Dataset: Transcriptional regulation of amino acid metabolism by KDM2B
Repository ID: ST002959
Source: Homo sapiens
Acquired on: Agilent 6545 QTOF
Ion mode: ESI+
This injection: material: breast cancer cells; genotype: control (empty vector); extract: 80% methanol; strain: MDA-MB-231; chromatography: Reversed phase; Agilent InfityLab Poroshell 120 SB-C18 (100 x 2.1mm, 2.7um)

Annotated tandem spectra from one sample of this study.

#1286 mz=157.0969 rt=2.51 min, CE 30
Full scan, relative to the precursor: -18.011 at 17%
m/z 58.066(4) (C3H8N+)|82.066(7) (C5H8N+)|86.060(7) (C4H8NO+)|108.044(13) (C6H6NO+)|114.055(5) (C5H8NO2+)|125.071(100) (C6H9N2O+)|126.075(3)|128.071(5) (C6H10NO2+)|140.072(4)|157.098(5) (C7H13N2O2+ precursor).
ID: Likely formula C7H12N2O2 ([M+H]+, ion C7H13N2O2+).

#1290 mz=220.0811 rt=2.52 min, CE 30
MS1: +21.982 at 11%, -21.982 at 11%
m/z 60.082(9) (C3H10N+)|61.085(3)|84.045(15) (C4H6NO+)|85.029(57) (C4H5O2+)|86.033(32)|87.033(4)|90.056(12) (C3H8NO2+)|102.055(14) (C4H8NO2+)|130.051(100) (C5H8NO3+)|148.061(7) (C5H10NO4+)|156.066(4) (C7H10NO3+)|157.050(4) (C7H9O4+)|159.066(7) (C7H11O4+)|160.070(16)|174.076(9) (C7H12NO4+)|184.060(24) (C8H10NO4+).
ID: Likely formula C8H13NO6 ([M+H]+, ion C8H14NO6+). Class: Carboxylic acids and derivatives.
Candidates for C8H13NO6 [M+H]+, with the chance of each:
  N-lactoylglutamic acid, CC(O)C(=O)NC(CCC(=O)O)C(=O)O 0.35
  other 0.65

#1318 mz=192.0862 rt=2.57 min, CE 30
m/z 56.051(13) (C3H6N+)|57.071(15) (C4H9+)|59.050(7) (C3H7O+)|74.061(100) (C3H8NO+)|84.045(8) (C4H6NO+)|93.037(12)|102.056(39) (C4H8NO2+)|120.066(72) (C4H10NO3+)|127.956(10)|135.085(7)|145.967(21)|146.082(49) (C6H12NO3+)|156.066(11) (C7H10NO3+)|159.947(8)|163.977(9)|174.076(36) (C7H12NO4+)|177.956(26)|192.087(7) (C7H14NO5+ precursor).
ID: Likely formula C7H13NO5 ([M+H]+, ion C7H14NO5+). Class: Carboxylic acids and derivatives.
Candidates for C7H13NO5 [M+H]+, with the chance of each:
  N-lactoylthreonine, CC(O)C(=O)NC(C(=O)O)C(C)O 0.17
  other 0.83

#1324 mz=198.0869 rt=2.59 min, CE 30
m/z 58.066(6) (C3H8N+)|138.067(100) (C6H8N3O+)|140.144(6)|156.078(4)|180.076(51)|198.087(50) (C8H12N3O3+ precursor).
ID: Likely formula C8H11N3O3 ([M+H]+, ion C8H12N3O3+).
Candidates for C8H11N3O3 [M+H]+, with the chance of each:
  3-(2-acetamido-1H-imidazol-5-yl)propanoic acid, CC(=O)Nc1ncc(CCC(=O)O)[nH]1 0.49
  other 0.51

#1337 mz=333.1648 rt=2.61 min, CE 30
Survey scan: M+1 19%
m/z 69.911(9)|86.097(73) (C5H12N+)|132.102(100) (C6H14NO2+)|156.067(17) (C7H10NO3+)|202.073(6) (C8H12NO5+)|243.166(3)|305.166(4)|319.154(6).
ID: Likely formula C14H24N2O7 ([M+H]+, ion C14H25N2O7+). Class: Carboxylic acids and derivatives.

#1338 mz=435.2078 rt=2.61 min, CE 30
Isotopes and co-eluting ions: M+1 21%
m/z 57.071(4)|71.086(8) (C5H11+)|84.045(16) (C4H6NO+)|85.102(4)|87.056(9) (C3H7N2O+)|118.086(4)|126.055(100) (C6H8NO2+)|127.059(3)|138.054(7)|152.071(6) (C8H10NO2+)|173.092(17)|186.123(12) (C8H16N3O2+)|198.076(35) (C9H12NO4+)|204.087(23) (C8H14NO5+)|214.118(7)|215.102(35)|232.131(24) (C9H18N3O4+)|305.982(4).
ID: Likely formula C17H30N4O9 ([M+H]+, ion C17H31N4O9+).
Candidates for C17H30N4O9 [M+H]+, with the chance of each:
  CC(=O)NC1C(NC(=O)CC(N)C(=O)NC(C(=O)O)C(C)C)OC(CO)C(O)C1O (in silico) 0.19
  other 0.81

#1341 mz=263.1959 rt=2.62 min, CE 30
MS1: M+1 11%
m/z 86.097(96) (C5H12N+)|132.102(100) (C6H14NO2+)|158.027(5).
ID: The ion is C12H27N2O4+. Class: Carboxylic acids and derivatives.

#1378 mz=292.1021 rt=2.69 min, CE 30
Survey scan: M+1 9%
m/z 70.097(10)|84.046(13) (C4H6NO+)|110.061(17) (C6H8NO+)|128.071(24) (C6H10NO2+)|132.102(3)|138.056(6) (C7H8NO2+)|149.023(4)|156.067(65) (C7H10NO3+)|162.076(4) (C6H12NO4+)|174.076(100) (C7H12NO4+)|175.078(3)|184.060(5) (C8H10NO4+)|210.076(4)|220.082(5) (C8H14NO6+)|228.089(11)|246.098(60) (C10H16NO6+)|247.101(5)|292.102(15) (C11H18NO8+ precursor).
ID: The ion is C11H18NO8+. Class: Carboxylic acids and derivatives.

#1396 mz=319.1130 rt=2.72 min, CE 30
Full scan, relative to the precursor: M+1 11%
m/z 84.045(15) (C4H6NO+)|86.097(4)|102.056(30) (C4H8NO2+)|130.051(100) (C5H8NO3+)|144.101(4)|148.061(36) (C5H10NO4+)|168.066(9) (C8H10NO3+)|172.062(10) (C7H10NO4+)|196.061(4) (C9H10NO4+)|214.070(35)|259.092(5).
ID: Likely formula C12H18N2O8 ([M+H]+, ion C12H19N2O8+). Class: Carboxylic acids and derivatives.
Candidates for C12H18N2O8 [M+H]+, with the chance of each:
  CC(=O)NC(CCC(=O)NC(CCC(=O)O)C(=O)O)C(=O)O (in silico) 0.19
  CC(=O)NC(CCC(=O)O)C(=O)NC(CCC(=O)O)C(=O)O 0.04
  other 0.77

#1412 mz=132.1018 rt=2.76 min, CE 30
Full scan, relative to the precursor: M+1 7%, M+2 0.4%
m/z 56.943(5)|86.097(100) (C5H12N+)|87.100(5)|88.022(6).
ID: The ion is C6H14NO2+. Class: Carboxylic acids and derivatives. Possibly formed in the source.

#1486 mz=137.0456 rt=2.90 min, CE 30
m/z 91.055(1)|94.040(2) (C4H4N3+)|110.036(1) (C4H4N3O+)|119.036(2) (C5H3N4+)|137.046(100) (C5H5N4O+ precursor).
ID: The ion is C5H5N4O+. Possibly formed in the source.

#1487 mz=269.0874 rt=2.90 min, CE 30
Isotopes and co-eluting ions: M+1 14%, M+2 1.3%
m/z 136.062(18)|137.046(100) (C5H5N4O+ from *n1cnc2c(=O)nc[nH]c21).
ID: C10H12N4O5, seen as [M+H]+; assigned to Inosine, O=c1nc[nH]c2c1ncn2C1OC(CO)C(O)C1O. Class: Purine nucleosides.
Candidates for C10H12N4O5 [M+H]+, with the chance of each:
  Inosine, O=c1nc[nH]c2c1ncn2C1OC(CO)C(O)C1O 0.91
  other 0.09

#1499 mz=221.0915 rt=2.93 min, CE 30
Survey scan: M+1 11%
m/z 130.065(15) (C9H8N+)|132.044(6) (C8H6NO+)|157.076(28) (C10H9N2+)|158.060(35) (C10H8NO+)|159.064(3)|161.097(9)|175.087(100) (C10H11N2O+)|176.090(6)|203.082(42) (C11H11N2O2+)|204.065(11).
ID: Likely formula C11H12N2O3 ([M+H]+, ion C11H13N2O3+).
Candidates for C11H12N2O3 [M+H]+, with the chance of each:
  Oxindolylalanine, NC(CC1C(=O)Nc2ccccc21)C(=O)O 0.46
  O=C(O)C1CC2c3ccccc3NOC2N1 0.04
  2-(3-amino-2-oxo-3,4-dihydro-1H-quinolin-4-yl)acetic acid, NC1C(=O)Nc2ccccc2C1CC(=O)O 0.04
  O=C(O)C1CC2(O)c3ccccc3NC2N1 0.03
  other 0.43

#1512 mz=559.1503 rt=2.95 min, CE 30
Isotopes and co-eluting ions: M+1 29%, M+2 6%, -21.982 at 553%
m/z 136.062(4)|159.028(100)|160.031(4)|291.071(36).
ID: The ion is C20H24N8NaO10+. Class: Purine nucleosides.
Candidates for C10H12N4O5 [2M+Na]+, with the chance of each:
  Inosine, O=c1nc[nH]c2c1ncn2C1OC(CO)C(O)C1O 0.30
  other 0.70

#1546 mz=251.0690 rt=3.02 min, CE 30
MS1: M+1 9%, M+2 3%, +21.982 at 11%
m/z 76.022(34) (C2H6NS+)|98.985(17)|130.033(16) (C5H8NOS+)|136.062(6)|148.043(100) (C5H10NO2S+)|149.045(3)|162.022(5) (C5H8NO3S+)|176.038(14) (C6H10NO3S+)|179.049(4)|186.023(4)|233.058(8).
ID: Likely formula C8H14N2O5S ([M+H]+, ion C8H15N2O5S+). Class: Carboxylic acids and derivatives.
Candidates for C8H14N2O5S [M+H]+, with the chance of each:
  CC(O)C(=O)NC(CS)C(=O)NCC(=O)O (in silico) 0.21
  other 0.79

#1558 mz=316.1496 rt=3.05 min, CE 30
m/z 57.071(4) (C4H9+)|70.066(6) (C4H8N+)|71.086(11) (C5H11+)|84.045(5) (C4H6NO+)|85.102(4)|116.071(18) (C5H10NO2+)|117.074(4)|130.049(9) (C5H8NO3+)|137.048(5)|156.066(100) (C7H10NO3+)|157.068(4)|173.092(65)|174.076(19) (C7H12NO4+)|183.076(16)|184.060(29)|187.108(28) (C8H15N2O3+)|196.095(6)|253.118(4).
ID: Likely formula C13H21N3O6 ([M+H]+, ion C13H22N3O6+). Class: Carboxylic acids and derivatives.
Candidates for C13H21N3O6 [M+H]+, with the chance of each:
  CC(NC(CCC(N)=O)C(=O)O)C(=O)N1CCCC1C(=O)O (in silico) 0.13
  other 0.87

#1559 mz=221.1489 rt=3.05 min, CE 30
m/z 50.995(20)|57.071(31) (C4H9+)|65.969(16)|70.066(62) (C4H8N+)|71.050(38) (C4H7O+)|83.087(17)|86.061(71) (C4H8NO+)|97.064(20) (C6H9O+)|116.071(24) (C5H10NO2+)|126.055(36) (C6H8NO2+)|144.065(100) (C6H10NO3+)|158.081(23) (C7H12NO3+)|161.097(90)|161.961(64)|175.087(45)|179.973(32)|193.159(19).
ID: The ion is C9H21N2O4+. This ion alone may not settle the call.

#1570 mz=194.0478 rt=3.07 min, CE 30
m/z 58.066(8) (C3H8N+)|76.022(61) (C2H6NS+)|84.045(4)|89.941(21)|105.001(11) (C3H5O2S+)|105.935(4)|107.951(13)|122.028(100) (C3H8NO2S+)|125.961(7)|130.033(12) (C5H8NOS+)|135.044(16)|148.043(54) (C5H10NO2S+)|176.038(8) (C6H10NO3S+).
ID: Likely formula C6H11NO4S ([M+H]+, ion C6H12NO4S+). Class: Carboxylic acids and derivatives.
Candidates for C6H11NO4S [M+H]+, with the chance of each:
  Lactoylcysteine, CC(O)C(=O)NC(CS)C(=O)O 0.44
  O=C(CCO)NC(CS)C(=O)O 0.07
  other 0.49

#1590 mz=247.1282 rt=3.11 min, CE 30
m/z 86.097(100) (C5H12N+)|102.055(39) (C4H8NO2+)|201.122(3).
ID: Likely formula C10H18N2O5 ([M+H]+, ion C10H19N2O5+). Class: Carboxylic acids and derivatives.
Candidates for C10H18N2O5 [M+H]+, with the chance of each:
  Ile-Asp, CCC(C)C(N)C(=O)NC(CC(=O)O)C(=O)O 0.27
  Leu-Asp, CC(C)CC(N)C(=O)NC(CC(=O)O)C(=O)O 0.06
  other 0.67

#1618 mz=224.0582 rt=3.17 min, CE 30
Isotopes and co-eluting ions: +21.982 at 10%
m/z 56.051(9) (C3H6N+)|58.066(10) (C3H8N+)|73.012(11) (C3H5S+)|90.038(61) (C3H8NS+)|93.071(6) (C7H9+)|106.050(23) (C3H8NO3+)|118.032(100) (C4H8NOS+)|121.066(6)|124.006(8) (C2H6NO3S+)|136.043(19) (C4H10NO2S+)|144.065(16) (C6H10NO3+)|149.025(7)|149.961(4)|165.054(29)|178.053(10) (C6H12NO3S+)|190.073(4) (C7H12NO5+)|206.048(6) (C7H12NO4S+)|212.952(4).
ID: Likely formula C7H13NO5S ([M+H]+, ion C7H14NO5S+). Class: Carboxylic acids and derivatives.

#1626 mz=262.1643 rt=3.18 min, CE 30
m/z 57.070(9) (C4H9+)|60.082(13) (C3H10N+)|72.038(7)|72.942(7)|85.029(100) (C4H5O2+)|86.097(45) (C5H12N+)|101.060(18) (C5H9O2+)|103.040(29) (C4H7O3+)|144.101(10) (C7H14NO2+)|145.050(9) (C6H9O4+)|148.061(8) (C5H10NO4+)|159.066(11) (C7H11O4+)|179.117(9)|185.081(8) (C9H13O4+)|203.093(25) (C9H15O5+)|215.141(8)|215.912(10)|262.164(89) (C12H24NO5+ precursor).
ID: Fragments are those of a acylcarnitine. Mass fits CAR 5:0;O, C12H23NO5, as [M+H]+.

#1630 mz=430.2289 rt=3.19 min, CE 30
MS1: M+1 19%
m/z 57.071(8) (C4H9+)|71.086(6) (C5H11+)|84.081(7) (C5H10N+)|85.102(6) (C6H13+)|95.034(4)|116.071(4) (C5H10NO2+)|129.102(100) (C6H13N2O+)|186.124(77) (C8H16N3O2+)|267.146(6) (C12H19N4O3+)|279.144(6) (C12H23O7+)|297.157(12) (C13H21N4O4+)|333.179(4).
ID: Likely formula C18H31N5O7 ([M+H]+, ion C18H32N5O7+).
Candidates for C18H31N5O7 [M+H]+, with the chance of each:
  NCCCCC(NC(=O)CNC(=O)C(N)CCC(=O)O)C(=O)N1CCCC1C(=O)O (in silico) 0.07
  NCCCCC(N)C(=O)NCC(=O)NC(CCC(=O)O)C(=O)N1CCCC1C(=O)O (in silico) 0.03
  other 0.90

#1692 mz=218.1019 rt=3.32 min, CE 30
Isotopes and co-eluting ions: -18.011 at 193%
m/z 84.081(5) (C5H10N+)|85.029(3)|111.044(4) (C6H7O2+)|126.091(9) (C7H12NO+)|141.001(4)|144.101(33)|155.071(3)|172.098(100) (C8H14NO3+)|173.081(5) (C8H13O4+)|200.093(51) (C9H14NO4+)|201.095(3).
ID: Likely formula C9H15NO5 ([M+H]+, ion C9H16NO5+).

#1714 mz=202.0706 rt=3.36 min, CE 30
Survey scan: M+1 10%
m/z 84.045(16) (C4H6NO+)|156.066(100) (C7H10NO3+)|157.070(4).
ID: Likely formula C8H11NO5 ([M+H]+, ion C8H12NO5+). Class: Carboxylic acids and derivatives.
Candidates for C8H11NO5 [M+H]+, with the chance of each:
  1-(1-carboxyethyl)-5-oxopyrrolidine-2-carboxylic acid, CC(C(=O)O)N1C(=O)CCC1C(=O)O 0.25
  1-(2-carboxyethyl)-5-oxopyrrolidine-2-carboxylic acid, O=C(O)CCN1C(=O)CCC1C(=O)O 0.05
  other 0.70

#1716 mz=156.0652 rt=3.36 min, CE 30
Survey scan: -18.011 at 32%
m/z 58.066(11) (C3H8N+)|71.050(5) (C4H7O+)|81.071(11) (C6H9+)|82.065(26) (C5H8N+)|83.050(6) (C5H7O+)|84.045(100) (C4H6NO+)|95.086(13)|97.065(12) (C6H9O+)|109.066(10)|110.061(22) (C6H8NO+)|111.081(9)|113.019(6)|124.927(6)|125.071(8)|128.071(26) (C6H10NO2+)|137.096(6)|139.075(12)|156.067(24) (C7H10NO3+ precursor).
ID: The ion is C7H10NO3+.

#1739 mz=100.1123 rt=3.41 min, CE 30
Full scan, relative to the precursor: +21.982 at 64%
m/z 55.055(70) (C4H7+)|56.051(8) (C3H6N+)|58.030(11)|59.050(10)|69.034(11)|71.050(5)|72.045(18)|82.030(7)|83.086(100) (C6H11+)|84.089(4).
ID: The ion is C6H14N+.

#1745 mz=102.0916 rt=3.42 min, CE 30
m/z 55.055(12) (C4H7+)|56.051(22) (C3H6N+)|57.071(15) (C4H9+)|58.066(45) (C3H8N+)|59.050(9) (C3H7O+)|60.045(31) (C2H6NO+)|72.082(19) (C4H10N+)|74.097(100) (C4H12N+)|75.105(4)|84.045(14)|85.029(85)|87.069(16)|88.954(6).
ID: The ion is C5H12NO+.

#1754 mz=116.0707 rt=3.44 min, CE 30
m/z 56.051(16) (C3H6N+)|70.066(100) (C4H8N+)|70.904(4)|71.050(8) (C4H7O+)|72.045(36) (C3H6NO+)|84.045(30) (C4H6NO+)|84.960(21)|88.076(58) (C4H10NO+)|99.044(6) (C5H7O2+)|102.971(4)|116.071(60) (C5H10NO2+ precursor).
ID: The ion is C5H10NO2+. Possibly formed in the source.

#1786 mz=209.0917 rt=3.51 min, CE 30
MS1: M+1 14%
m/z 59.050(4)|74.024(10) (C2H4NO2+)|88.040(5) (C3H6NO2+)|94.066(100) (C6H8N+ from *c1ccccc1N)|99.008(9) (C4H3O3+)|118.066(5) (C8H8N+)|120.045(18) (C7H6NO+ from *C(=O)c1ccccc1N)|136.076(52) (C8H10NO+ from *CC(=O)c1ccccc1N)|146.060(54) (C9H8NO+)|149.059(13)|150.055(32) (C8H8NO2+)|163.087(12) (C9H11N2O+)|164.071(11) (C9H10NO2+)|174.055(28)|182.082(6)|192.066(78) (C10H10NO3+)|193.070(6)|209.091(6) (C10H13N2O3+ precursor).
ID: [M+H]+ of Kynurenine (C10H12N2O3); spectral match. Nc1ccccc1C(=O)CC(N)C(=O)O. (Organooxygen compounds)
